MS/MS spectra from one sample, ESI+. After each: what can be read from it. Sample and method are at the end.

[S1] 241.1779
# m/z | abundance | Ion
163.146 | 100 | C12H19+ (C2H6O3 lost)
181.156 | 97 | C12H21O+ (C2H4O2 lost)
223.166 | 61 | C14H23O2+ (H2O lost)
241.177 | 48 | precursor
205.159 | 27 | 
121.101 | 25 | C9H13+
135.114 | 22 | C10H15+
107.083 | 20 | 
83.086 | 20 | C6H11+
79.053 | 19 | C6H7+
Assignment: Ion formula C14H25O3+; adduct and structure open. (p = 0.99). It comes off at 4.1 min.

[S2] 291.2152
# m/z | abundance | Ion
177.162 | 100 | C13H21+
237.184 | 44 | C15H25O2+ (3 H2O lost)
195.172 | 26 | C13H23O+ (C2H8O4 lost)
121.099 | 20 | C9H13+
219.169 | 18 | 
79.054 | 17 | C6H7+
93.069 | 13 | C7H9+
81.070 | 11 | C6H9+
196.177 | 11 | 
107.083 | 11 | C8H11+
Assignment: Ion C15H31O5+, likely [M+H]+ of C15H30O5; structure open. (p = 0.95). It comes off at 4.4 min.

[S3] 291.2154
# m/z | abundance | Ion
177.163 | 100 | C13H21+
237.184 | 70 | C15H25O2+ (3 H2O lost)
195.173 | 54 | C13H23O+ (C2H8O4 lost)
121.100 | 28 | C9H13+
113.057 | 24 | 
95.083 | 19 | 
97.100 | 19 | C7H13+
238.190 | 16 | 
93.070 | 16 | C7H9+
219.178 | 16 | 
Assignment: Ion C15H31O5+, likely [M+H]+ of C15H30O5; structure open. (p = 0.95). It comes off at 4.4 min.

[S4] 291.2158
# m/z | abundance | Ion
237.184 | 100 | C15H25O2+ (3 H2O lost)
177.162 | 76 | C13H21+
195.172 | 66 | C13H23O+ (C2H8O4 lost)
97.026 | 31 | C5H5O2+
121.100 | 30 | C9H13+
95.085 | 26 | C7H11+
113.056 | 26 | 
163.149 | 22 | 
79.053 | 22 | C6H7+
135.117 | 19 | 
Assignment: Ion C15H31O5+, likely [M+H]+ of C15H30O5; structure open. (p = 0.94). It comes off at 4.4 min.

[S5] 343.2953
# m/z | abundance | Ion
240.231 | 100 | C15H30NO+
241.233 | 13 | 
343.297 | 11 | precursor
Assignment: Ion formula C19H39N2O3+; adduct and structure open. Likely class: Carboxylic acids and derivatives. (p = 1.00). It comes off at 4.6 min.

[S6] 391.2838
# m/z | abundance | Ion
373.272 | 100 | C24H37O3+ (H2O lost)
327.268 | 67 | C23H35O+ (CH2O2 + H2O lost)
355.263 | 33 | C24H35O2+ (2 H2O lost)
215.178 | 21 | C16H23+
201.162 | 20 | C15H21+
337.251 | 20 | C24H33O+ (3 H2O lost)
133.100 | 17 | C10H13+
374.272 | 17 | 
391.284 | 15 | precursor
121.101 | 11 | C9H13+
Assignment: Ion formula C24H39O4+; adduct and structure open. Likely class: Steroids and steroid derivatives. (p = 1.00). It comes off at 4.8 min.

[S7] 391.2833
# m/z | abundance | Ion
327.267 | 100 | C23H35O+ (CH2O2 + H2O lost)
373.271 | 75 | C24H37O3+ (H2O lost)
355.262 | 68 | C24H35O2+ (2 H2O lost)
215.178 | 41 | C16H23+
337.250 | 19 | C24H33O+ (3 H2O lost)
356.265 | 18 | 
328.267 | 15 | 
161.134 | 13 | 
374.285 | 13 | 
389.267 | 12 | 
Assignment: Ion formula C24H39O4+; adduct and structure open. Likely class: Steroids and steroid derivatives. (p = 1.00). It comes off at 4.8 min.

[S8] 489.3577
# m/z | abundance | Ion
453.332 | 100 | C30H45O3+ (2 H2O lost)
205.159 | 44 | 
443.352 | 36 | C29H47O3+ (CH2O2 lost)
407.326 | 32 | C29H43O+ (CH6O4 lost)
471.351 | 29 | 
189.163 | 28 | C14H21+
425.338 | 27 | C29H45O2+ (CH2O2 + H2O lost)
489.354 | 23 | precursor
435.330 | 21 | 
454.331 | 21 | 
Assignment: Ion formula C30H49O5+; adduct and structure open. Likely class: Prenol lipids. (p = 1.00). It comes off at 4.8 min.
Chance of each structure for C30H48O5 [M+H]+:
  Asiatic Acid, CC1CCC2(C(=O)O)CCC3(C)C(=CCC4C5(C)CC(O)C(O)C(C)(CO)C5CCC43C)C2C1C (11%)
  euscaphic acid, CC1CCC2(C(=O)O)CCC3(C)C(=CCC4C5(C)CC(O)C(O)C(C)(C)C5CCC43C)C2C1(C)O (7%)
  Caulophyllogenin, CC1(C)CCC2(C(=O)O)C(O)CC3(C)C(=CCC4C5(C)CCC(O)C(C)(CO)C5CCC43C)C2C1 (4%)
  none of these (78%)

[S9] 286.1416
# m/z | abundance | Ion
201.053 | 100 | C12H9O3+ (C5H11N lost)
286.142 | 72 | precursor
143.045 | 19 | 
232.129 | 15 | 
173.055 | 13 | 
256.211 | 13 | 
112.080 | 12 | 
182.036 | 11 | 
121.097 | 9 | 
171.040 | 9 | 
Assignment: Ion formula C17H20NO3+; adduct and structure open. Likely class: Benzodioxoles. (p = 0.93). It comes off at 4.9 min.

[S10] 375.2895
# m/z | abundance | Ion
357.278 | 100 | C24H37O2+ (H2O lost)
119.085 | 16 | C9H11+
358.281 | 15 | 
149.136 | 12 | 
121.099 | 11 | C9H13+
203.179 | 11 | C15H23+
355.267 | 9 | 
261.186 | 9 | 
286.276 | 9 | 
273.146 | 8 | 
Assignment: Ion formula C24H39O3+; adduct and structure open. Likely class: Steroids and steroid derivatives. (p = 0.98). It comes off at 5.0 min.

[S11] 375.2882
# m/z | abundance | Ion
357.278 | 100 | C24H37O2+ (H2O lost)
339.267 | 30 | C24H35O+ (2 H2O lost)
358.279 | 25 | 
243.172 | 12 | C17H23O+
209.148 | 12 | 
275.202 | 12 | 
355.259 | 10 | 
147.116 | 9 | C11H15+
215.167 | 8 | 
135.115 | 8 | C10H15+
Assignment: Ion formula C24H39O3+; adduct and structure open. Likely class: Steroids and steroid derivatives. (p = 1.00). It comes off at 5.0 min.

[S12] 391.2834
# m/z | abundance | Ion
355.262 | 100 | C24H35O2+ (2 H2O lost)
309.256 | 97 | C23H33+ (CH6O4 lost)
373.272 | 86 | C24H37O3+ (H2O lost)
337.252 | 36 | C24H33O+ (3 H2O lost)
391.283 | 30 | precursor
145.101 | 23 | C11H13+
356.266 | 23 | 
374.277 | 19 | 
310.262 | 18 | 
325.251 | 17 | 
Assignment: Level 3: C24H38O4 | [M+H]+ | 12-Ketolithocholic acid or isomer | C(CC(C)C1CCC2C3CCC4CC(O)CCC4(C)C3CC(=O)C12C)C(=O)O. Belongs to Lipids and lipid-like molecules / Steroids and steroid derivatives. It comes off at 5.0 min.

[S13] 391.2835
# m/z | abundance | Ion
373.273 | 100 | C24H37O3+ (H2O lost)
355.262 | 90 | C24H35O2+ (2 H2O lost)
309.257 | 70 | C23H33+ (CH6O4 lost)
391.281 | 25 | precursor
356.266 | 22 | 
374.275 | 22 | 
337.249 | 19 | C24H33O+ (3 H2O lost)
145.100 | 18 | C11H13+
310.262 | 14 | 
215.178 | 10 | C16H23+
Assignment: Putatively 12-Ketolithocholic acid (C24H38O4, [M+H]+): CC(CCC(=O)O)C1CCC2C3CCC4CC(O)CCC4(C)C3CC(=O)C12C Regioisomers cannot be ruled out by MS2. (Lipids and lipid-like molecules > Steroids and steroid derivatives). It comes off at 5.0 min.

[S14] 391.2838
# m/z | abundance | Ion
373.273 | 100 | C24H37O3+ (H2O lost)
355.262 | 92 | C24H35O2+ (2 H2O lost)
309.256 | 67 | C23H33+ (CH6O4 lost)
391.283 | 25 | precursor
145.100 | 22 | C11H13+
374.277 | 21 | 
356.265 | 20 | 
337.252 | 20 | C24H33O+ (3 H2O lost)
310.260 | 15 | 
215.179 | 9 | C16H23+
Assignment: [M+H]+ of 12-Ketolithocholic acid (C24H38O4); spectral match. CC(CCC(=O)O)C1CCC2C3CCC4CC(O)CCC4(C)C3CC(=O)C12C. Class: Lipids and lipid-like molecules / Steroids and steroid derivatives. It comes off at 5.1 min.

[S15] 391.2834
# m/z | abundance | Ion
373.272 | 100 | C24H37O3+ (H2O lost)
355.261 | 93 | C24H35O2+ (2 H2O lost)
309.256 | 70 | C23H33+ (CH6O4 lost)
391.283 | 31 | precursor
145.100 | 25 | C11H13+
337.250 | 22 | C24H33O+ (3 H2O lost)
374.275 | 20 | 
356.265 | 18 | 
310.259 | 13 | 
215.178 | 10 | C16H23+
Assignment: C24H38O4, [M+H]+: 12-Ketolithocholic acid or an isomer (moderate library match). CC(CCC(=O)O)C1CCC2C3CCC4CC(O)CCC4(C)C3CC(=O)C12C. Class: Lipids and lipid-like molecules > Steroids and steroid derivatives. It comes off at 5.1 min.

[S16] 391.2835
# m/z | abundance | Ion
373.273 | 100 | C24H37O3+ (H2O lost)
355.262 | 81 | C24H35O2+ (2 H2O lost)
309.256 | 59 | C23H33+ (CH6O4 lost)
391.284 | 27 | precursor
374.275 | 21 | 
337.251 | 21 | C24H33O+ (3 H2O lost)
356.264 | 18 | 
145.099 | 15 | C11H13+
310.259 | 11 | 
215.178 | 9 | C16H23+
Assignment: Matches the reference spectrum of 12-Ketolithocholic acid. Formula C24H38O4, ion [M+H]+, structure CC12CCC(O)CC1CCC1C2CC(=O)C2(C)C(C(C)CCC(=O)O)CCC12. Class: Lipids and lipid-like molecules / Steroids and steroid derivatives. It comes off at 5.1 min.

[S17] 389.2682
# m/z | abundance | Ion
371.257 | 100 | C24H35O3+ (H2O lost)
325.252 | 46 | C23H33O+ (CH2O2 + H2O lost)
373.272 | 30 | 
355.263 | 24 | 
372.261 | 22 | 
309.256 | 18 | C23H33+ (CH4O4 lost)
353.247 | 17 | C24H33O2+ (2 H2O lost)
147.115 | 13 | C11H15+
145.100 | 13 | C11H13+
389.266 | 9 | precursor
Assignment: Ion formula C24H37O4+; adduct and structure open. Likely class: Steroids and steroid derivatives. (p = 1.00). It comes off at 5.1 min.

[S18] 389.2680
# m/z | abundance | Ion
371.258 | 100 | C24H35O3+ (H2O lost)
325.252 | 46 | C23H33O+ (CH2O2 + H2O lost)
372.261 | 21 | 
353.246 | 17 | C24H33O2+ (2 H2O lost)
147.115 | 15 | C11H15+
373.272 | 12 | 
145.101 | 9 | C11H13+
389.268 | 8 | precursor
326.254 | 7 | 
335.237 | 6 | C24H31O+ (3 H2O lost)
Assignment: Ion formula C24H37O4+; adduct and structure open. Likely class: Steroids and steroid derivatives. (p = 1.00). It comes off at 5.1 min.

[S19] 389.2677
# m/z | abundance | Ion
371.257 | 100 | C24H35O3+ (H2O lost)
325.251 | 45 | C23H33O+ (CH2O2 + H2O lost)
353.244 | 22 | C24H33O2+ (2 H2O lost)
372.260 | 20 | 
147.116 | 15 | C11H15+
326.253 | 10 | 
145.100 | 9 | C11H13+
389.269 | 9 | precursor
213.163 | 7 | C16H21+
307.241 | 6 | C23H31+ (CH6O4 lost)
Assignment: Ion formula C24H37O4+; adduct and structure open. Likely class: Steroids and steroid derivatives. (p = 1.00). It comes off at 5.1 min.

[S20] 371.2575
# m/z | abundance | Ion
371.257 | 100 | precursor
325.249 | 53 | C23H33O+ (CH2O2 lost)
147.116 | 34 | C11H15+
326.257 | 25 | 
145.099 | 24 | C11H13+
161.131 | 19 | C12H17+
353.245 | 18 | C24H33O2+ (H2O lost)
243.133 | 11 | 
335.230 | 11 | 
165.125 | 10 | C11H17O+
Assignment: Ion formula C24H35O3+; adduct and structure open. Likely class: Steroids and steroid derivatives. (p = 1.00). It comes off at 5.1 min.

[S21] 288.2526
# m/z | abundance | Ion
106.086 | 100 | C4H12NO2+
288.253 | 78 | precursor
88.075 | 39 | C4H10NO+
227.201 | 26 | 
242.249 | 15 | 
85.101 | 10 | C6H13+
270.239 | 9 | C16H32NO2+ (H2O lost)
107.085 | 4 | 
116.066 | 3 | 
228.251 | 3 | 
Assignment: [M+H]+ of C16H33NO3: Lauryl diethanolamide, CCCCCCCCCCCC(=O)N(CCO)CCO, or an isomer much like it. Likely class: Fatty Acyls. (p = 0.95). It comes off at 5.2 min.
Chance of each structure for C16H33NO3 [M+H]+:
  Lauryl diethanolamide, CCCCCCCCCCCC(=O)N(CCO)CCO (15%)
  none of these (85%)

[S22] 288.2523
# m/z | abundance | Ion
106.086 | 100 | C4H12NO2+
288.252 | 91 | precursor
88.074 | 33 | C4H10NO+
227.197 | 22 | C14H27O2+ (C2H7NO lost)
242.246 | 11 | C15H32NO+ (CH2O2 lost)
270.243 | 9 | 
107.088 | 7 | 
212.204 | 3 | 
228.206 | 3 | 
183.176 | 2 | 
Assignment: [M+H]+ of C16H33NO3: Lauryl diethanolamide, CCCCCCCCCCCC(=O)N(CCO)CCO, or an isomer much like it. Likely class: Fatty Acyls. (p = 0.97). It comes off at 5.2 min.
Chance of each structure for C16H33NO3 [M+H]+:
  Lauryl diethanolamide, CCCCCCCCCCCC(=O)N(CCO)CCO (16%)
  none of these (84%)

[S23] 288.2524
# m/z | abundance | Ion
106.085 | 100 | C4H12NO2+
288.252 | 79 | precursor
88.075 | 38 | C4H10NO+
227.201 | 21 | 
242.245 | 14 | C15H32NO+ (CH2O2 lost)
270.239 | 6 | C16H32NO2+ (H2O lost)
107.090 | 4 | 
228.200 | 4 | 
271.243 | 2 | 
Assignment: [M+H]+ of C16H33NO3: Lauryl diethanolamide, CCCCCCCCCCCC(=O)N(CCO)CCO, or an isomer much like it. Likely class: Fatty Acyls. (p = 0.97). It comes off at 5.2 min.
Chance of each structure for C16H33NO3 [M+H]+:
  Lauryl diethanolamide, CCCCCCCCCCCC(=O)N(CCO)CCO (16%)
  none of these (84%)

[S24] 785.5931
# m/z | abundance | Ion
357.277 | 100 | C24H37O2+
358.282 | 24 | 
375.290 | 18 | 
785.595 | 14 | precursor
339.269 | 7 | 
359.283 | 6 | 
783.578 | 5 | 
376.290 | 5 | 
355.263 | 4 | 
221.151 | 4 | 
Assignment: Ion formula C48H81O8+; adduct and structure open. Likely class: Steroids and steroid derivatives. (p = 1.00). It comes off at 5.4 min.
Chance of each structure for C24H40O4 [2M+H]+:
  ChenoDeoxyCholic acid, CC(CCC(=O)O)C1CCC2C3C(O)CC4CC(O)CCC4(C)C3CCC12C (30%)
  Hyodeoxycholic acid, CC(CCC(=O)O)C1CCC2C3CC(O)C4CC(O)CCC4(C)C3CCC12C (6%)
  none of these (64%)

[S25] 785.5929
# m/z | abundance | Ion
357.277 | 100 | C24H37O2+
358.280 | 27 | 
375.287 | 13 | C24H39O3+
785.595 | 10 | precursor
355.261 | 9 | C24H35O2+
339.269 | 9 | 
359.281 | 6 | 
373.272 | 6 | C24H37O3+
243.209 | 6 | C18H27+
175.147 | 5 | C13H19+
Assignment: Ion formula C48H81O8+; adduct and structure open. Likely class: Steroids and steroid derivatives. (p = 1.00). It comes off at 5.4 min.
Chance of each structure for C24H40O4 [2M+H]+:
  Deoxycholic acid, CC(CCC(=O)O)C1CCC2C3CCC4CC(O)CCC4(C)C3CC(O)C12C (30%)
  ChenoDeoxyCholic acid, CC(CCC(=O)O)C1CCC2C3C(O)CC4CC(O)CCC4(C)C3CCC12C (13%)
  Hyodeoxycholic acid, CC(CCC(=O)O)C1CCC2C3CC(O)C4CC(O)CCC4(C)C3CCC12C (5%)
  CC(CCC(=O)O)C1CCC2C3CCC4CC(O)CCC4(C)C3C(O)CC12C (4%)
  1beta,3alpha-Dihydroxy-5beta-cholan-24-oic Acid, CC(CCC(=O)O)C1CCC2C3CCC4CC(O)CC(O)C4(C)C3CCC12C (3%)
  none of these (45%)

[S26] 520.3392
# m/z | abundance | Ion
520.340 | 100 | precursor
184.073 | 67 | C5H15NO4P+
104.106 | 18 | C5H14NO+
181.156 | 14 | C12H21O+
163.146 | 14 | C12H19+
223.168 | 13 | C14H23O2+
502.319 | 10 | 
261.208 | 7 | 
93.068 | 6 | C7H9+
431.150 | 6 | 
Assignment: lysophosphatidylcholine; LPC 18:2; C26H50NO7P; [M+H]+. It comes off at 5.7 min.

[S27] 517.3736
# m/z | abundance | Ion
163.146 | 100 | C12H19+
223.167 | 91 | C14H23O2+
181.158 | 81 | C12H21O+
241.179 | 68 | C14H25O3+
259.188 | 53 | C14H27O4+
205.158 | 43 | C14H21O+
187.146 | 21 | C14H19+
463.340 | 17 | C28H47O5+ (3 H2O lost)
121.100 | 17 | C9H13+
97.098 | 15 | 
Assignment: Ion formula C28H53O8+; adduct and structure open. (p = 0.97). It comes off at 5.7 min.

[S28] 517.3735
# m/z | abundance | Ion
163.147 | 100 | C12H19+
223.168 | 86 | C14H23O2+
241.179 | 74 | C14H25O3+
181.157 | 72 | C12H21O+
259.188 | 46 | C14H27O4+
205.156 | 40 | C14H21O+
121.100 | 17 | C9H13+
463.346 | 15 | 
137.131 | 13 | C10H17+
164.150 | 13 | 
Assignment: Ion formula C28H53O8+; adduct and structure open. (p = 0.97). It comes off at 5.7 min.

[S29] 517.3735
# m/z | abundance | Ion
163.146 | 100 | C12H19+
181.158 | 93 | C12H21O+
223.167 | 86 | C14H23O2+
241.179 | 78 | C14H25O3+
259.189 | 58 | C14H27O4+
205.158 | 29 | C14H21O+
224.171 | 18 | 
113.058 | 17 | C6H9O2+
182.160 | 16 | 
187.150 | 15 | 
Assignment: Ion formula C28H53O8+; adduct and structure open. (p = 0.97). It comes off at 5.8 min.

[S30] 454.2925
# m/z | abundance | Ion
313.273 | 100 | C19H37O3+
454.295 | 52 | precursor
436.282 | 16 | C21H43NO6P+ (H2O lost)
314.276 | 15 | 
282.278 | 8 | C18H36NO+
393.242 | 8 | 
216.062 | 7 | C5H15NO6P+
437.289 | 5 | 
85.100 | 4 | C6H13+
155.010 | 2 | 
Assignment: [M+H]+ of LPE 16:0, C21H44NO7P (rule-based lipid annotation). Branching and the place of the chain on the backbone are not determined. It comes off at 5.8 min.

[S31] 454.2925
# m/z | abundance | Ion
313.273 | 100 | C19H37O3+
454.293 | 50 | precursor
436.282 | 21 | C21H43NO6P+ (H2O lost)
314.276 | 18 | 
282.280 | 7 | 
393.241 | 6 | 
216.061 | 5 | C5H15NO6P+
437.285 | 4 | 
315.273 | 3 | 
Assignment: LPE 16:0, C21H44NO7P, [M+H]+; lysophosphatidylethanolamine by its class-specific fragments. Branching and the place of the chain on the backbone are not determined. It comes off at 5.8 min.

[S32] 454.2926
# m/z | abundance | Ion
313.273 | 100 | C19H37O3+
454.292 | 51 | precursor
314.278 | 22 | 
436.282 | 21 | C21H43NO6P+ (H2O lost)
282.279 | 11 | C18H36NO+
393.241 | 8 | 
216.062 | 8 | 
437.286 | 6 | 
315.283 | 3 | 
155.009 | 2 | 
Assignment: Fragments are those of a lysophosphatidylethanolamine. Mass fits LPE 16:0, C21H44NO7P, as [M+H]+. Branching and the place of the chain on the backbone are not determined. It comes off at 5.8 min.

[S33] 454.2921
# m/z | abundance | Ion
313.272 | 100 | C19H37O3+
454.292 | 51 | precursor
436.278 | 24 | C21H43NO6P+ (H2O lost)
314.277 | 19 | 
282.274 | 9 | 
216.063 | 6 | 
394.242 | 5 | 
393.233 | 4 | 
437.284 | 3 | 
155.008 | 3 | 
Assignment: lysophosphatidylethanolamine; LPE 16:0; C21H44NO7P; [M+H]+. The spectrum gives chain length, not branching or attachment site. It comes off at 5.8 min.

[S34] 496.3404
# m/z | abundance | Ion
496.339 | 100 | precursor
184.072 | 51 | C5H15NO4P+
104.105 | 15 | C5H14NO+
478.329 | 8 | C24H49NO6P+ (H2O lost)
155.010 | 6 | C3H8O5P+
185.074 | 6 | 
124.998 | 5 | C2H6O4P+
239.163 | 4 | C14H23O3+
89.062 | 4 | 
479.333 | 4 | 
Assignment: Lipid: LPC 16:0 (C24H50NO7P, [M+H]+). Branching and the place of the chain on the backbone are not determined. It comes off at 5.8 min.

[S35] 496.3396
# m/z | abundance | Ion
496.340 | 100 | precursor
184.071 | 61 | C5H15NO4P+
104.105 | 12 | 
155.007 | 10 | 
86.097 | 10 | C5H12N+
124.998 | 9 | C2H6O4P+
89.058 | 9 | 
179.144 | 6 | 
313.270 | 5 | C19H37O3+
185.073 | 5 | 
Assignment: Ion formula C24H51NO7P+; adduct and structure open. Likely class: Glycerophospholipids. (p = 1.00). It comes off at 5.9 min.

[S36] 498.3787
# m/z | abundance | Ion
498.378 | 100 | precursor
236.146 | 61 | C10H22NO5+
341.179 | 14 | 
480.372 | 13 | 
237.151 | 10 | 
481.345 | 7 | C28H49O6+ (NH3 lost)
223.168 | 6 | C14H23O2+
144.099 | 5 | 
155.008 | 5 | 
133.082 | 4 | 
Assignment: Fragments are those of a lyso-DGTS or lyso-DGTA betaine lipid. Mass fits LDGTS 18:2, C28H51NO6, as [M+H]+. The chain is known only by its carbons and double bonds. It comes off at 5.9 min.

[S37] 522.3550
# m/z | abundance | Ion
184.072 | 100 | C5H15NO4P+
522.355 | 93 | precursor
104.105 | 32 | C5H14NO+
124.998 | 23 | C2H6O4P+
463.263 | 14 | 
203.178 | 11 | C15H23+
263.196 | 9 | 
161.131 | 8 | C12H17+
403.237 | 7 | 
466.248 | 7 | 
Assignment: Lipid: LPC 18:1 (C26H52NO7P, [M+H]+). The chain is known only by its carbons and double bonds. It comes off at 6.0 min.

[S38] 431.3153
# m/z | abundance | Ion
431.314 | 100 | precursor
413.304 | 62 | C27H41O3+ (H2O lost)
271.204 | 51 | C19H27O+
253.194 | 40 | C19H25+
272.208 | 18 | 
414.310 | 14 | 
147.117 | 10 | C11H15+
133.101 | 10 | C10H13+
355.263 | 8 | C24H35O2+ (C3H8O2 lost)
173.126 | 8 | 
Assignment: Ion C27H43O4+, likely [M+H]+ of C27H42O4; structure open. Likely class: Steroids and steroid derivatives. (p = 0.94). It comes off at 6.0 min.

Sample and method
Source: Homo sapiens
MS platform: maXis impact HD
Preparation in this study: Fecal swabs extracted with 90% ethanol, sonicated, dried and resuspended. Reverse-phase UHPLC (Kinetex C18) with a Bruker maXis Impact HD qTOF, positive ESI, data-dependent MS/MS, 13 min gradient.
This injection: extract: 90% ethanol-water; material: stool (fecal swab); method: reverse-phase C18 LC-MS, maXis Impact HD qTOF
Study: American Gut Phase 1 - Metabolomics
Repository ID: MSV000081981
